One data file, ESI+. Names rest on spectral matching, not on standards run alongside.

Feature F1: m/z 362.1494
316.1417 : 145 <C20H18N3O+>
259.1229 : 206 <C18H15N2+>
217.0942 : 107
188.0700 : 999 <C11H10NO2+>
175.0861 : 92 <C10H11N2O+>
174.0545 : 381 <C10H8NO2+>
171.0912 : 85 <C11H11N2+>
170.0610 : 118 <C11H8NO+>
159.1164 : 299 <C12H15+>
146.0592 : 327 <C9H8NO+>
144.0796 : 443 <C10H10N+>
132.0801 : 198 <C9H10N+>
130.0654 : 98 <C9H8N+>
118.0652 : 215 <C8H8N+>
Assignment: C21H20N3O3+; most likely C21H19N3O3 as [M+H]+. No structure assigned.
Candidates for C21H19N3O3 [M+H]+, with the chance of each: Indole-3-acetyl-L-tryptophan, O=C(Cc1c[nH]c2ccccc12)NC(Cc1c[nH]c2ccccc12)C(=O)O 0.17; O=C(CNC(Cc1c[nH]c2ccccc12)C(=O)O)c1c[nH]c2ccccc12 (in silico) 0.06; none of these 0.77

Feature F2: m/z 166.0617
111.0546 : 63 <C5H7N2O+>
110.0717 : 999 <C5H8N3+>
96.9735 : 24
95.0603 : 360 <C5H7N2+>
93.0442 : 319 <C5H5N2+>
83.0606 : 678 <C4H7N2+>
82.0524 : 102
81.0448 : 352 <C4H5N2+>
68.0500 : 188 <C4H6N+>
66.0343 : 27
58.0732 : 25
56.0502 : 170 <C3H6N+>
54.0344 : 41 <C3H4N+>
41.0388 : 90 <C3H5+>
Assignment: Composition C7H8N3O2+; not identified further. Class: Carboxylic acids and derivatives.

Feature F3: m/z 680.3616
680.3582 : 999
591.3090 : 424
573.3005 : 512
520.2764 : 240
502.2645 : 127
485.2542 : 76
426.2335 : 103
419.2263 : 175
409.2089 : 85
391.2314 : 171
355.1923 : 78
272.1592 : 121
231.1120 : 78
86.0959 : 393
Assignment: No confident match or formula.

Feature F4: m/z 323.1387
308.0474 : 32
305.1270 : 274 <C19H17N2O2+>
277.1331 : 127 <C18H17N2O+>
259.1227 : 48 <C18H15N2+>
228.1685 : 34
220.1110 : 881 <C16H14N+>
178.0849 : 317 <C10H12NO2+>
174.0766 : 30
134.0096 : 38
133.0854 : 34
132.0800 : 999 <C9H10N+>
130.0641 : 70 <C9H8N+>
91.0540 : 81 <C7H7+>
85.0289 : 31
Assignment: C19H19N2O3+; most likely C19H18N2O3 as [M+H]+. No structure assigned.
Candidates for C19H18N2O3 [M+H]+, with the chance of each: O=C(CNC(Cc1ccccc1)C(=O)O)c1c[nH]c2ccccc12 (in silico) 0.19; none of these 0.81

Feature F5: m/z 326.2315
326.2327 : 256 <precursor>
313.1476 : 53
183.0662 : 55
149.0956 : 44
147.0784 : 50
119.0492 : 87 <C8H7O+>
116.1071 : 999 <C6H14NO+>
112.0861 : 45
91.0538 : 76 <C7H7+>
74.0605 : 405 <C3H8NO+>
72.0810 : 381 <C4H10N+>
58.0657 : 51 <C3H8N+>
56.0500 : 50 <C3H6N+>
45.0336 : 85 <C2H5O+>
Assignment: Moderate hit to Bisoprolol, CC(C)NCC(O)COc1ccc(COCCOC(C)C)cc1; C18H31NO4 as [M+H]+. The formula is firmer than the structure. Class: Benzenoids > Benzene and substituted derivatives. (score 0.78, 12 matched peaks).

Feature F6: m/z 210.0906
210.0899 : 999 <precursor>
193.0861 : 60
192.0752 : 47
182.0953 : 943 <C13H12N+>
181.0886 : 188 <C13H11N+•>
180.0798 : 595 <C13H10N+>
174.9645 : 36
167.0722 : 65
164.0744 : 25
145.9112 : 36
118.9168 : 24
105.0695 : 38 <C8H9+>
95.0849 : 23
69.0713 : 20
Assignment: Composition C14H12NO+; not identified further.

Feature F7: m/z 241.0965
241.0959 : 784 <precursor>
226.0733 : 408 <C13H10N2O2+•>
213.1016 : 999 <C13H13N2O+>
212.0923 : 114 <C13H12N2O+•>
199.0931 : 108
198.0787 : 930 <C12H10N2O+•>
197.0682 : 130
195.0853 : 152
195.0541 : 87 <C12H7N2O+>
185.1058 : 100 <C12H13N2+>
181.9145 : 97
170.0878 : 162
156.0802 : 90 <C11H10N+>
143.0835 : 101
Assignment: C14H13N2O2+; most likely C14H12N2O2 as [M+H]+. No structure assigned.
Candidates for C14H12N2O2 [M+H]+, with the chance of each: 4,9-dimethylphenazine-1,6-diol, Cc1ccc(O)c2nc3c(C)ccc(O)c3nc12 0.07; 2-propan-2-yl-3H-benzo[e]benzimidazole-4,5-dione, CC(C)c1nc2c([nH]1)C(=O)C(=O)c1ccccc1-2 0.07; 1,3-dimethyl-2-oxoperimidine-6-carbaldehyde, CN1C(=O)N(C)c2ccc(C=O)c3cccc1c23 0.05; none of these 0.81

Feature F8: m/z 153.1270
107.0852 : 999 <C8H11+>
105.0697 : 174 <C8H9+>
104.9569 : 272
95.0857 : 807 <C7H11+>
93.0687 : 969 <C7H9+>
91.0540 : 598 <C7H7+>
83.9296 : 755
79.0530 : 332 <C6H7+>
77.0376 : 287 <C6H5+>
69.0706 : 360 <C5H9+>
67.0551 : 145 <C5H7+>
55.0542 : 329 <C4H7+>
43.0427 : 182
41.0390 : 403 <C3H5+>
Assignment: Composition C10H17O+; not identified further.

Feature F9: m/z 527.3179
527.3130 : 125 <precursor>
509.3047 : 177 <C24H41N6O6+>
413.2577 : 174
412.2519 : 670 <C19H34N5O5+>
395.2313 : 137
394.2422 : 225 <C19H32N5O4+>
384.2613 : 116
366.2478 : 330
299.1687 : 651
281.1584 : 120
242.1475 : 423
214.1538 : 197 <C10H20N3O2+>
116.0701 : 304 <C5H10NO2+>
86.0970 : 999 <C5H12N+>
Assignment: C24H43N6O7+; most likely C24H42N6O7 as [M+H]+. No structure assigned. Class: Polypeptides.

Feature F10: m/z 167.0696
124.0470 : 21
121.0643 : 999 <C8H9O+>
107.0863 : 23
104.9571 : 39
91.0535 : 146 <C7H7+>
79.0526 : 61
77.0387 : 156 <C6H5+>
55.0191 : 30
43.0189 : 24
Assignment: C9H11O3+; most likely C9H10O3 as [M+H]+. No structure assigned.
Candidates for C9H10O3 [M+H]+, with the chance of each: 3-Methoxyphenylacetic acid, COc1cccc(CC(=O)O)c1 0.06; 2-(4-hydroxyphenyl)propionic acid, CC(C(=O)O)c1ccc(O)cc1 0.06; none of these 0.88

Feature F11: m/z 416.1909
363.1422 : 146 <C19H23O7+>
356.0375 : 33
343.2020 : 31
317.1375 : 52 <C18H21O5+>
205.1195 : 35
199.8646 : 27
177.1275 : 37
160.1191 : 38
159.1156 : 999 <C12H15+>
157.1013 : 37
141.0175 : 145 <C6H5O4+>
119.0847 : 50 <C9H11+>
108.0404 : 33
97.0299 : 32
Assignment: C19H30NO9+; most likely C19H26O9 as [M+NH4]+. No structure assigned.

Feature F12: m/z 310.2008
310.1999 : 194 <precursor>
278.1047 : 42
251.1238 : 77
167.1057 : 338 <C10H15O2+>
149.0948 : 79 <C10H13O+>
121.0998 : 131 <C9H13+>
120.0794 : 33
107.0839 : 45
93.0689 : 32
86.0321 : 30
85.0285 : 999 <C4H5O2+>
81.0705 : 39
70.0660 : 41 <C4H8N+>
60.0813 : 91 <C3H10N+>
Assignment: Composition C17H28NO4+; not identified further.

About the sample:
Organism: Homo sapiens
Mass spectrometer: 6545 Q-TOF LC/MS
Study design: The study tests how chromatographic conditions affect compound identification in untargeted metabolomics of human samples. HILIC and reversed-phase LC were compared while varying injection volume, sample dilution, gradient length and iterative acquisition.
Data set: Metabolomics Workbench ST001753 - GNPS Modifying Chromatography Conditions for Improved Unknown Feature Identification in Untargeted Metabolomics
Tags: GNPS
MassIVE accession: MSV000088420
